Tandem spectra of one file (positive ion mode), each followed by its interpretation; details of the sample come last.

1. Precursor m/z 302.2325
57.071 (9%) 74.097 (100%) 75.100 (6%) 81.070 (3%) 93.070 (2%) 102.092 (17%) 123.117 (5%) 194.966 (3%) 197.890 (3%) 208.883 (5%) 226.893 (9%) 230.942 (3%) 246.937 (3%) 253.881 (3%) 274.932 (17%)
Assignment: The ion is C16H32NO4+. Confidence 0.95. RT = 59 s.
Peaks: 57.071 = C4H9+ | 74.097 = C4H12N+ | 102.092 = C5H12NO+ | 123.117 = C9H15+

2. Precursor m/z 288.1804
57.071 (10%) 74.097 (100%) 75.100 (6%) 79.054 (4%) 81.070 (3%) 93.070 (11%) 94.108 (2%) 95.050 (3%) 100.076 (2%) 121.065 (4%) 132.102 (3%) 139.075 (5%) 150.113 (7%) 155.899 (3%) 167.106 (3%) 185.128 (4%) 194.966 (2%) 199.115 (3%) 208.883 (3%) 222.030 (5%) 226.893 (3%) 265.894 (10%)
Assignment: The ion is C14H26NO5+. Confidence 0.97. RT = 53 s.
Peaks: 57.071 = C4H9+ | 74.097 = C4H12N+ | 79.054 = C6H7+ | 93.070 = C7H9+ | 121.065 = C8H9O+ | 139.075 = C8H11O2+ | 150.113 = C6H16NO3+

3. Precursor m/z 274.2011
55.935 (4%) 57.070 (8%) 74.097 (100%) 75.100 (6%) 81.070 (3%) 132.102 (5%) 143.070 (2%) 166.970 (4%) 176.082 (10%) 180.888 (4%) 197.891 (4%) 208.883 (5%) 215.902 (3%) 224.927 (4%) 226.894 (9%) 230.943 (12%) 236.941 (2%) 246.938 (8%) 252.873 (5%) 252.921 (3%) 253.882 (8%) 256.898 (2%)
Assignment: The ion is C14H28NO4+. Confidence 0.96. RT = 60 s.
Peaks: 57.070 = C4H9+

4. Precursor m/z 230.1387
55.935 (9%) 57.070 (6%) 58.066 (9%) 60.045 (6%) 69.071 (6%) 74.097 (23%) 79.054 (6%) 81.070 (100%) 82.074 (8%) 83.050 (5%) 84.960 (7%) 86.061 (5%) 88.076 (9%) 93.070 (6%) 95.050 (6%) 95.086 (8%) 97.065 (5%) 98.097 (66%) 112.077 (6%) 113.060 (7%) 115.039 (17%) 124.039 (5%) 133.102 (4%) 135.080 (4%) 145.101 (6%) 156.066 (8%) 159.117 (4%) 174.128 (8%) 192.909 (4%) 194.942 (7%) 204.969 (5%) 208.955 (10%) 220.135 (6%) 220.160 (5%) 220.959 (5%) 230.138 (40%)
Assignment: The ion is C11H20NO4+. Confidence 0.95. RT = 63 s.
Peaks: 57.070 = C4H9+ | 58.066 = C3H8N+ | 60.045 = C2H6NO+ | 69.071 = C5H9+ | 74.097 = C4H12N+ | 79.054 = C6H7+ | 81.070 = C6H9+ | 83.050 = C5H7O+ | 86.061 = C4H8NO+ | 88.076 = C4H10NO+ | 93.070 = C7H9+ | 95.050 = C6H7O+ | 95.086 = C7H11+ | 97.065 = C6H9O+ | 98.097 = C6H12N+ | 112.077 = C6H10NO+ | 113.060 = C6H9O2+ | 115.039 = C5H7O3+ | 124.039 = C6H6NO2+ | 135.080 = C9H11O+ | 156.066 = C7H10NO3+ | 230.138 = C11H20NO4+ precursor

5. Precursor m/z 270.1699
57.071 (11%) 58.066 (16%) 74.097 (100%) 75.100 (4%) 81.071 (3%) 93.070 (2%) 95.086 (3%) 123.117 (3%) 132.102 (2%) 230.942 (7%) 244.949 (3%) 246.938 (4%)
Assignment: The ion is C14H24NO4+. Confidence 0.99. RT = 65 s.
Peaks: 57.071 = C4H9+ | 58.066 = C3H8N+ | 74.097 = C4H12N+

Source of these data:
Source given for the study: environmental samples
Acquired on: Q Exactive HF
Preparation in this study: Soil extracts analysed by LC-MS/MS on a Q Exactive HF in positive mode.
Setting: forest
Method: positive mode LC-MS/MS, Q Exactive HF
Material: forest soil
Dataset: Tuebingen Forest Soil Meta-Metabolome
Keywords: Soil, Meta-Metabolome
